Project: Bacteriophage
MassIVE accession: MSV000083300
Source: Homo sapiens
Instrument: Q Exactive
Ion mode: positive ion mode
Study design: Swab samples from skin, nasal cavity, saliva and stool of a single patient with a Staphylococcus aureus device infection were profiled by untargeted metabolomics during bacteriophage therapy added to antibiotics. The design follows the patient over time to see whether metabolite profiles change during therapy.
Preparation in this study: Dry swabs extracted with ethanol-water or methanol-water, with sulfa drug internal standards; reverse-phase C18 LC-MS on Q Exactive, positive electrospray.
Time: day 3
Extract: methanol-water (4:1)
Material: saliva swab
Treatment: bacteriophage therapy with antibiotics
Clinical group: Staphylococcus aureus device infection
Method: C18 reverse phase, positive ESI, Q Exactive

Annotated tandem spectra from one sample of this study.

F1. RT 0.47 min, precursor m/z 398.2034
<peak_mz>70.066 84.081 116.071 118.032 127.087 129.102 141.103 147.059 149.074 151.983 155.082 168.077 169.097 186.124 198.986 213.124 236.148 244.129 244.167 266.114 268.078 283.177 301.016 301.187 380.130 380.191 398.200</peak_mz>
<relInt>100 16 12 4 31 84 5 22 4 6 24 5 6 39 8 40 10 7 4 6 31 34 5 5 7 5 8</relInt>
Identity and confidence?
Likely formula C17H27N5O6 ([M+H]+, ion C17H28N5O6+). Class: Polypeptides. Confidence 0.96.
Candidates for C17H27N5O6 [M+H]+, with the chance of each: 0.19 NC(=O)CCC(N)C(=O)NCC(=O)N1CCCC1C(=O)N1CCCC1C(=O)O (in silico); 0.81 other
Peak assignments: 70.066: C4H8N+; 84.081: C5H10N+; 116.071: C5H10NO2+; 127.087: C6H11N2O+; 129.102: C6H13N2O+; 141.103: C7H13N2O+; 155.082: C7H11N2O2+; 168.077: C7H10N3O2+; 169.097: C8H13N2O2+; 186.124: C8H16N3O2+; 213.124: C10H17N2O3+ loss of C7H11N3O3; 244.129: C10H18N3O4+ loss of C7H10N2O2; 266.114: C12H16N3O4+ loss of C5H12N2O2; 283.177: C13H23N4O3+ loss of C4H5NO3; 301.187: C13H25N4O4+ loss of C4H3NO2; 398.200: C17H28N5O6+ (precursor)

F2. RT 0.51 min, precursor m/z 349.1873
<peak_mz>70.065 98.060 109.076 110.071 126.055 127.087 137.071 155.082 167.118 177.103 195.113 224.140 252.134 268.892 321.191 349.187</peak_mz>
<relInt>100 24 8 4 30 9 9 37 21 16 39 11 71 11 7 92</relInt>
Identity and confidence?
Likely formula C17H24N4O4 ([M+H]+, ion C17H25N4O4+). Confidence 0.95.
Candidates, with the chance of each: 0.14 O=C1NCC(=O)N2CCCC2C(=O)N2CCCC2C(=O)N2CCCC12 as [M+H]+ (in silico); 0.04 O=C(O)C1CCCN1C(=O)CNC(=O)C1CCCN1C(=O)C1CCCN1 as [M+H-H2O]+ (in silico); 0.82 other
Peak assignments: 70.065: C4H8N+; 98.060: C5H8NO+; 109.076: C6H9N2+; 110.071: C5H8N3+; 126.055: C6H8NO2+; 127.087: C6H11N2O+; 137.071: C7H9N2O+; 155.082: C7H11N2O2+ loss of C10H14N2O2; 167.118: C9H15N2O+ loss of C8H10N2O3; 177.103: C10H13N2O+ loss of C7H12N2O3; 195.113: C10H15N2O2+ loss of C7H10N2O2; 224.140: C11H18N3O2+ loss of C6H7NO2; 252.134: C12H18N3O3+ loss of C5H7NO; 321.191: C16H25N4O3+ loss of CO; 349.187: C17H25N4O4+ (precursor)

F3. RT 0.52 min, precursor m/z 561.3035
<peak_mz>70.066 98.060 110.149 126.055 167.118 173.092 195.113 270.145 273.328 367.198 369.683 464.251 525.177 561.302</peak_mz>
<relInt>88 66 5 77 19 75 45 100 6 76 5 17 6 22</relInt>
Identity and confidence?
Likely formula C27H40N6O7 ([M+H]+, ion C27H41N6O7+). Class: Polypeptides. Confidence 0.99.
Candidates for C27H40N6O7 [M+H]+, with the chance of each: 0.20 O=C(O)CNC(=O)C1CCCN1C(=O)C1CCCN1C(=O)C1CCCN1C(=O)C1CCCN1C(=O)C1CCCN1 (in silico); 0.03 O=C(O)C1CCCN1C(=O)CNC(=O)C1CCCN1C(=O)C1CCCN1C(=O)C1CCCN1C(=O)C1CCCN1 (in silico); 0.77 other
Peak assignments: 70.066: C4H8N+; 98.060: C5H8NO+; 126.055: C6H8NO2+; 167.118: C9H15N2O+; 173.092: C7H13N2O3+; 195.113: C10H15N2O2+; 270.145: C12H20N3O4+; 367.198: C17H27N4O5+ loss of C10H14N2O2; 464.251: C22H34N5O6+ loss of C5H7NO; 561.302: C27H41N6O7+ (precursor)

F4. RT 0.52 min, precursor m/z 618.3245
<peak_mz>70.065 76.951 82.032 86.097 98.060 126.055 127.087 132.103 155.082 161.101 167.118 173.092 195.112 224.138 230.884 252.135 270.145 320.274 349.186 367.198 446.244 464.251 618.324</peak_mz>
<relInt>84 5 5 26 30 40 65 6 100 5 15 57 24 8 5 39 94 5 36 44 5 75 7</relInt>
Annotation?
Likely formula C29H43N7O8 ([M+H]+, ion C29H44N7O8+). Class: Polypeptides. Confidence 0.98.
Candidates for C29H43N7O8 [M+H]+, with the chance of each: 0.20 NCC(=O)N1CCCC1C(=O)N1CCCC1C(=O)N1CCCC1C(=O)N1CCCC1C(=O)N1CCCC1C(=O)NCC(=O)O (in silico); 0.80 other
Peak assignments: 70.065: C4H8N+; 86.097: C5H12N+; 98.060: C5H8NO+; 126.055: C6H8NO2+; 127.087: C6H11N2O+; 132.103: C6H14NO2+; 155.082: C7H11N2O2+; 167.118: C9H15N2O+; 173.092: C7H13N2O3+; 195.112: C10H15N2O2+; 252.135: C12H18N3O3+; 270.145: C12H20N3O4+; 367.198: C17H27N4O5+; 446.244: C27H32N3O3+ loss of C2H12N4O5; 464.251: C22H34N5O6+ loss of C7H10N2O2; 618.324: C29H44N7O8+ (precursor)

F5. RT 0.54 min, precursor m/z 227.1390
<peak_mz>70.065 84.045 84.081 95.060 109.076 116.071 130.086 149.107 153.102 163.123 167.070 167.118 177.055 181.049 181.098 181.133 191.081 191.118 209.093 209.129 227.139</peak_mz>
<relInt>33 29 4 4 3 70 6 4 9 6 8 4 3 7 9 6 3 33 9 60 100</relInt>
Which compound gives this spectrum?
Likely formula C11H18N2O3 ([M+H]+, ion C11H19N2O3+). Confidence 0.82.
Peak assignments: 70.065: C4H8N+ loss of C7H11NO3; 84.045: C4H6NO+ loss of C7H13NO2; 84.081: C5H10N+ loss of C6H9NO3; 95.060: C5H7N2+ loss of C6H12O3; 109.076: C6H9N2+ loss of C5H10O3; 116.071: C5H10NO2+ loss of C6H9NO; 130.086: C6H12NO2+ loss of C5H7NO; 149.107: C9H13N2+ loss of C2H6O3; 153.102: C8H13N2O+ loss of C3H6O2; 163.123: C10H15N2+ loss of CH2O2 + H2O; 167.070: C9H11O3+ loss of C2H8N2; 167.118: C9H15N2O+ loss of C2H4O2; 181.098: C9H13N2O2+ loss of C2H6O; 181.133: C10H17N2O+ loss of CH2O2; 191.118: C11H15N2O+ loss of 2 H2O; 209.129: C11H17N2O2+ loss of H2O; 227.139: C11H19N2O3+ (precursor)

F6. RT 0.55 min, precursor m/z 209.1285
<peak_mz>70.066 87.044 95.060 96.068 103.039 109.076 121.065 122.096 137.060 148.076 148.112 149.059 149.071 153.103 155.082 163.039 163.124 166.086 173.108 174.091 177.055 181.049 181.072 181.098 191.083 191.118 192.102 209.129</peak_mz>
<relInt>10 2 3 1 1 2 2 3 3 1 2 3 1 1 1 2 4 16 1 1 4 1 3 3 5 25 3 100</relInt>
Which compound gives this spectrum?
The ion is C11H17N2O2+. Confidence 0.93.
Peak assignments: 70.066: C4H8N+ loss of C7H9NO2; 87.044: C4H7O2+ loss of C7H10N2; 95.060: C5H7N2+ loss of C6H10O2; 109.076: C6H9N2+ loss of C5H8O2; 121.065: C8H9O+ loss of C3H8N2O; 122.096: C8H12N+ loss of C3H5NO2; 137.060: C8H9O2+ loss of C3H8N2; 148.076: C9H10NO+ loss of C2H7NO; 148.112: C10H14N+ loss of CH3NO2; 149.059: C9H9O2+ loss of C2H8N2; 149.071: C8H9N2O+ loss of C3H8O; 153.103: C8H13N2O+ loss of C3H4O; 155.082: C7H11N2O2+ loss of C4H6; 163.124: C10H15N2+ loss of CH2O2; 166.086: C9H12NO2+ loss of C2H5N; 173.108: C11H13N2+ loss of 2 H2O; 174.091: C11H12NO+ loss of H2O + NH3; 181.098: C9H13N2O2+ loss of C2H4; 191.118: C11H15N2O+ loss of H2O; 192.102: C11H14NO2+ loss of NH3; 209.129: C11H17N2O2+ (precursor)

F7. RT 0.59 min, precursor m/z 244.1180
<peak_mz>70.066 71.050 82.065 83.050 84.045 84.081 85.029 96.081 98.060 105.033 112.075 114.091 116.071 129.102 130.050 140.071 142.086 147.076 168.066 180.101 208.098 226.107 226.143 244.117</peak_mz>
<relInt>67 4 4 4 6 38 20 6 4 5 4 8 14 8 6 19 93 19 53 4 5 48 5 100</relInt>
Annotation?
The ion is C11H18NO5+. Confidence 0.99.
Peak assignments: 70.066: C4H8N+ loss of C7H10O5; 71.050: C4H7O+ loss of C7H11NO4; 82.065: C5H8N+ loss of C6H10O5; 83.050: C5H7O+ loss of C6H11NO4; 84.045: C4H6NO+ loss of C7H12O4; 84.081: C5H10N+ loss of C6H8O5; 85.029: C4H5O2+ loss of C7H13NO3; 96.081: C6H10N+ loss of C5H8O5; 98.060: C5H8NO+ loss of C6H10O4; 105.033: C7H5O+ loss of C4H13NO4; 112.075: C6H10NO+ loss of C5H8O4; 114.091: C6H12NO+ loss of C5H6O4; 116.071: C5H10NO2+ loss of C6H8O3; 130.050: C5H8NO3+ loss of C6H10O2; 140.071: C7H10NO2+ loss of C4H8O3; 142.086: C7H12NO2+ loss of C4H6O3; 168.066: C8H10NO3+ loss of C3H8O2; 180.101: C10H14NO2+ loss of CH2O2 + H2O; 208.098: C11H14NO3+ loss of 2 H2O; 226.107: C11H16NO4+ loss of H2O; 244.117: C11H18NO5+ (precursor)

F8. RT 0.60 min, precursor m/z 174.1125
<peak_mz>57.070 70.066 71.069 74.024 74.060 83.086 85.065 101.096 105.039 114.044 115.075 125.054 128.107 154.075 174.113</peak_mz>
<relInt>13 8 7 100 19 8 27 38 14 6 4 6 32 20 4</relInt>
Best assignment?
Likely formula C8H15NO3 ([M+H]+, ion C8H16NO3+). Class: Carboxylic acids and derivatives. Confidence 0.98.
Candidates for C8H15NO3 [M+H]+, with the chance of each: 0.24 2-amino-4-oxooctanoic acid, CCCCC(=O)CC(N)C(=O)O; 0.06 CC(C)CC(=O)CC(N)C(=O)O (in silico); 0.70 other
Peak assignments: 57.070: C4H9+ loss of C4H7NO3; 70.066: C4H8N+ loss of C4H8O3; 74.024: C2H4NO2+ loss of C6H12O; 74.060: C3H8NO+ loss of C5H8O2; 83.086: C6H11+ loss of C2H5NO3; 85.065: C5H9O+ loss of C3H7NO2; 101.096: C6H13O+ loss of C2H3NO2; 115.075: C6H11O2+ loss of C2H5NO; 128.107: C7H14NO+ loss of CH2O2; 174.113: C8H16NO3+ (precursor)

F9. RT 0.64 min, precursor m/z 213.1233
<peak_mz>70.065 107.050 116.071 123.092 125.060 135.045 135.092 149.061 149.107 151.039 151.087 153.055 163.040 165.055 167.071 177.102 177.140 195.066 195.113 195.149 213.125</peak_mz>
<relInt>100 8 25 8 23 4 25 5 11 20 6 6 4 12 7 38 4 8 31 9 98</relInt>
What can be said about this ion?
The ion is C10H17N2O3+. Confidence 0.99.
Peak assignments: 70.065: C4H8N+ loss of C6H9NO3; 107.050: C7H7O+ loss of C3H10N2O2; 116.071: C5H10NO2+ loss of C5H7NO; 123.092: C7H11N2+ loss of C3H6O3; 125.060: C7H9O2+ loss of C3H8N2O; 135.045: C8H7O2+ loss of C2H10N2O; 135.092: C8H11N2+ loss of C2H6O3; 149.061: C9H9O2+ loss of CH8N2O; 149.107: C9H13N2+ loss of CH2O2 + H2O; 151.087: C8H11N2O+ loss of C2H6O2; 153.055: C8H9O3+ loss of C2H8N2; 167.071: C9H11O3+ loss of CH6N2; 177.102: C10H13N2O+ loss of 2 H2O; 195.113: C10H15N2O2+ loss of H2O; 213.125: C10H17N2O3+ (precursor)

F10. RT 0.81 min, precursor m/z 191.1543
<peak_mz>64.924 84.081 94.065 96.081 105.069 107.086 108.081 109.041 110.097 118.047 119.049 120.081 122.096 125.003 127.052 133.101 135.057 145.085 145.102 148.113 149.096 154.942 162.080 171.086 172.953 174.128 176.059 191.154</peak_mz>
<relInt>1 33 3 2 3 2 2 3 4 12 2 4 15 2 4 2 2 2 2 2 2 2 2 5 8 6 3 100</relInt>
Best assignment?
The ion is C12H19N2+. Confidence 0.92.
Peak assignments: 84.081: C5H10N+ loss of C7H9N; 94.065: C6H8N+ loss of C6H11N; 96.081: C6H10N+ loss of C6H9N; 105.069: C8H9+ loss of C4H10N2; 107.086: C8H11+ loss of C4H8N2; 108.081: C7H10N+ loss of C5H9N; 110.097: C7H12N+ loss of C5H7N; 120.081: C8H10N+ loss of C4H9N; 122.096: C8H12N+ loss of C4H7N; 133.101: C10H13+ loss of C2H6N2; 145.102: C11H13+ loss of CH6N2; 148.113: C10H14N+ loss of C2H5N; 174.128: C12H16N+ loss of NH3; 191.154: C12H19N2+ (precursor)

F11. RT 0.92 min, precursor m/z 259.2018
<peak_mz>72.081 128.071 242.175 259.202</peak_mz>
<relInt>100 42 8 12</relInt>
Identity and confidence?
Likely formula C13H26N2O3 ([M+H]+, ion C13H27N2O3+). Confidence 0.94.
Peak assignments: 72.081: C4H10N+ loss of C9H17NO3; 128.071: C6H10NO2+ loss of C7H17NO; 242.175: C13H24NO3+ loss of NH3; 259.202: C13H27N2O3+ (precursor)

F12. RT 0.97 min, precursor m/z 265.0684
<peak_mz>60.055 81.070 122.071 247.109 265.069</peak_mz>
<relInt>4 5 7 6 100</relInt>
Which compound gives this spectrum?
Likely formula C11H14O6 ([M+Na]+, ion C11H14NaO6+). Class: Organooxygen compounds. Another ion of the same compound would help confirm this. Confidence 0.92.
Peak assignments: 81.070: C6H9+ loss of C5H5NaO6; 265.069: C11H14NaO6+ (precursor)
